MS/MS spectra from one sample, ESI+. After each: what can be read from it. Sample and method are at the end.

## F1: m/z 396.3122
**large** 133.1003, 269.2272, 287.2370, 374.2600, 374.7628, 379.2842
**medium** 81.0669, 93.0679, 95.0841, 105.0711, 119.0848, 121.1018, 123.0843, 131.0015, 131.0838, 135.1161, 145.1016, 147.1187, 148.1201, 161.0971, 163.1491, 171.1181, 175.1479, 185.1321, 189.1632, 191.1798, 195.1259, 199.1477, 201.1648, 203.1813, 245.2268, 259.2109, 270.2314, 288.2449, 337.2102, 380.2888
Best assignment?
Composition C23H42NO4+; not identified further. RT = 549 s.
Peaks: 379.2842 C23H39O4+ (loss of NH3); 288.2449 C20H32O+•; 287.2370 C20H31O+; 269.2272 C20H29+; 245.2268 C18H29+; 201.1648 C15H21+; 199.1477 C15H19+; 195.1259 C11H17NO2+•; 191.1798 C14H23+; 189.1632 C14H21+; 185.1321 C14H17+; 175.1479 C13H19+; 161.0971 C11H13O+; 145.1016 C11H13+; 135.1161 C10H15+; 133.1003 C10H13+; 121.1018 C9H13+; 119.0848 C9H11+

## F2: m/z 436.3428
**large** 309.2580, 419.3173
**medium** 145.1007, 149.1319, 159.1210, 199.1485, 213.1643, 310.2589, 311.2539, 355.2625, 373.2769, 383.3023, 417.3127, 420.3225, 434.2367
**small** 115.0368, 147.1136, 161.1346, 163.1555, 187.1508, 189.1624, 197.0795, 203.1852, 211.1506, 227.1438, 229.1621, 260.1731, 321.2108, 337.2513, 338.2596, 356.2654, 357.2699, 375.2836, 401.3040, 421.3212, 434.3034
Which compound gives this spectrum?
Likely formula C26H42O4 ([M+NH4]+, ion C26H46NO4+). RT = 491 s.
Ranked candidates for C26H42O4 [M+NH4]+: 0.10 CCOC(=O)CCC(C)C1CCC2C3CCC4CC(O)CCC4(C)C3CC(=O)C12C (in silico); 0.90 something else
Peaks: 419.3173 C26H43O4+ (loss of NH3); 401.3040 C26H41O3+ (loss of H2O + NH3); 355.2625 C24H35O2+ (loss of C2H11NO2); 337.2513 C24H33O+ (loss of C2H13NO3); 309.2580 C23H33+; 227.1438 C16H19O+; 213.1643 C16H21+; 199.1485 C15H19+; 197.0795 C10H13O4+; 149.1319 C11H17+; 145.1007 C11H13+

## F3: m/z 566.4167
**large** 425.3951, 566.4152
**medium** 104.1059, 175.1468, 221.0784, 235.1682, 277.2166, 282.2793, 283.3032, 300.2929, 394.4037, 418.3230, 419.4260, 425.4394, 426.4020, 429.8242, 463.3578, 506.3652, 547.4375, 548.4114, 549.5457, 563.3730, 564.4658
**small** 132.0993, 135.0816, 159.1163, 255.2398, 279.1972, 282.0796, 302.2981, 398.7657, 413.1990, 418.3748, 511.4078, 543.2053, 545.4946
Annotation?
lysophosphatidylethanolamine; LPE 24:0; C29H60NO7P; [M+H]+. RT = 673 s.
Peaks: 566.4152 C29H61NO7P+ (precursor); 394.4037 C26H52NO+; 282.2793 C18H36NO+; 277.2166 C18H29O2+; 235.1682 C15H23O2+; 159.1163 C12H15+

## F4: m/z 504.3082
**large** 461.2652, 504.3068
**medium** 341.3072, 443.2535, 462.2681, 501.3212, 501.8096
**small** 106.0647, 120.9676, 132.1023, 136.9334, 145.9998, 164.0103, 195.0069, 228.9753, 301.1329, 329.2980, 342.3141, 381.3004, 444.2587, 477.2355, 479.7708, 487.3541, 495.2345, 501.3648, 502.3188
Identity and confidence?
C23H48NO7P, [M+Na]+: LPE 18:0 or an isomer (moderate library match). Compound class: lysophosphatidylethanolamine. RT = 503 s.
Peaks: 504.3068 C23H48NNaO7P+ (precursor); 461.2652 C21H43NaO7P+ (loss of C2H5N); 443.2535 C21H41NaO6P+ (loss of C2H7NO); 145.9998 C4H5NO3P+; 120.9676 C2H2O4P+

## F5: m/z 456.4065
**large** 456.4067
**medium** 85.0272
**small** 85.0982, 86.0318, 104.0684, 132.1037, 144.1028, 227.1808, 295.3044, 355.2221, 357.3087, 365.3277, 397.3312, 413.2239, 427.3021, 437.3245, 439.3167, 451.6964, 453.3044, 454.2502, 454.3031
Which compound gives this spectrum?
[M+H]+ of CAR 20:0, C27H53NO4 (rule-based lipid annotation). RT = 586 s.
Peaks: 456.4067 C27H54NO4+ (precursor); 397.3312 C24H45O4+ (loss of C3H9N); 144.1028 C7H14NO2+

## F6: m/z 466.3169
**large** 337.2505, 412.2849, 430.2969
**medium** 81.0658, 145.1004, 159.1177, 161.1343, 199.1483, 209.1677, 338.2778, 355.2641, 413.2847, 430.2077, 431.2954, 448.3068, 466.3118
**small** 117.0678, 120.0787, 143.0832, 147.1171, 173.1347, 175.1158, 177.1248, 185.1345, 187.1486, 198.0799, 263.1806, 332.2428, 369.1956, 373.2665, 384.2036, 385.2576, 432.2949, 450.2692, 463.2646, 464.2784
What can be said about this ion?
Composition C26H44NO6+; not identified further. Likely class: Steroids and steroid derivatives. RT = 266 s.
Ranked candidates for C26H43NO6 [M+H]+: 0.21 glycohyocholic acid, CC(CCC(=O)NCC(=O)O)C1CCC2C3C(O)C(O)C4CC(O)CCC4(C)C3CCC12C; 0.05 CC(CCC(=O)NCC(=O)O)C1CCC2C3(O)CCC4CC(O)CCC4(C)C3CC(O)C12C; 0.74 something else
Peaks: 466.3118 C26H44NO6+ (precursor); 448.3068 C26H42NO5+ (loss of H2O); 430.2969 C26H40NO4+ (loss of 2 H2O); 412.2849 C26H38NO3+ (loss of 3 H2O); 385.2576 C21H37O6+ (loss of C5H7N); 355.2641 C24H35O2+; 337.2505 C24H33O+; 332.2428 C17H34NO5+; 199.1483 C15H19+; 187.1486 C14H19+; 159.1177 C12H15+; 147.1171 C11H15+; 145.1004 C11H13+

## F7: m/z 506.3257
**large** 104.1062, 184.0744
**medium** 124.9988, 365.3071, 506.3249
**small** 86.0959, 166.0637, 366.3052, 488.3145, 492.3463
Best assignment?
Composition C25H49NO7P+; not identified further. Likely class: Glycerophospholipids. RT = 481 s.
Peaks: 506.3249 C25H49NO7P+ (precursor); 488.3145 C25H47NO6P+ (loss of H2O); 365.3071 C23H41O3+; 184.0744 C5H15NO4P+; 124.9988 C2H6O4P+; 104.1062 C5H14NO+; 86.0959 C5H12N+

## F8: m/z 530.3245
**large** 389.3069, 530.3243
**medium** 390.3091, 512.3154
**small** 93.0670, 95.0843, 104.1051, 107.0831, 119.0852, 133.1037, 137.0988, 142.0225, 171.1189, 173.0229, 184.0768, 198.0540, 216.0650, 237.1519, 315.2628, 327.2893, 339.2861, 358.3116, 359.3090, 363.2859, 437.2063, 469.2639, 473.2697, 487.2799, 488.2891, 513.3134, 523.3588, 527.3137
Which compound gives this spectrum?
Lipid LPE 22:4 (C27H48NO7P, [M+H]+); chains and positions are not fixed. RT = 474 s.
Peaks: 530.3243 C27H49NO7P+ (precursor); 512.3154 C27H47NO6P+ (loss of H2O); 487.2799 C25H44O7P+ (loss of C2H5N); 389.3069 C25H41O3+; 358.3116 C24H40NO+; 216.0650 C12H10NO3+; 198.0540 C12H8NO2+; 184.0768 C12H10NO+; 119.0852 C9H11+

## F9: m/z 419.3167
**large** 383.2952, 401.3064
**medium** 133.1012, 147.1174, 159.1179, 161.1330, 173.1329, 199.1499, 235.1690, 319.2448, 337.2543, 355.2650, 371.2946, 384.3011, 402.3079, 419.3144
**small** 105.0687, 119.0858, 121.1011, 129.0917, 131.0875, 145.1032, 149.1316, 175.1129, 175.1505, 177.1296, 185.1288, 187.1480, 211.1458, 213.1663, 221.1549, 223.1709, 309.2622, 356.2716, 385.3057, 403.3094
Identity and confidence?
Level 3: related to the [M+H-H2O]+ ion of Muricholic acid, CC(CCC(=O)O)C1CCC2C3C(O)C(O)C4CC(O)CCC4(C)C3CCC12C, with +C2H4 (+28.0313 Da). That gives C26H43O4+. The scaffold is a hypothesis. RT = 394 s.
Peaks: 419.3144 C26H43O4+ (precursor); 401.3064 C26H41O3+ (loss of H2O); 383.2952 C26H39O2+ (loss of 2 H2O); 355.2650 C24H35O2+ (loss of C2H8O2); 337.2543 C24H33O+ (loss of C2H10O3); 235.1690 C15H23O2+; 221.1549 C14H21O2+; 187.1480 C14H19+; 173.1329 C13H17+; 161.1330 C12H17+; 149.1316 C11H17+; 147.1174 C11H15+; 133.1012 C10H13+; 121.1011 C9H13+; 119.0858 C9H11+

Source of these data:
Organism: Mus musculus
Acquired on: maXis
Preparation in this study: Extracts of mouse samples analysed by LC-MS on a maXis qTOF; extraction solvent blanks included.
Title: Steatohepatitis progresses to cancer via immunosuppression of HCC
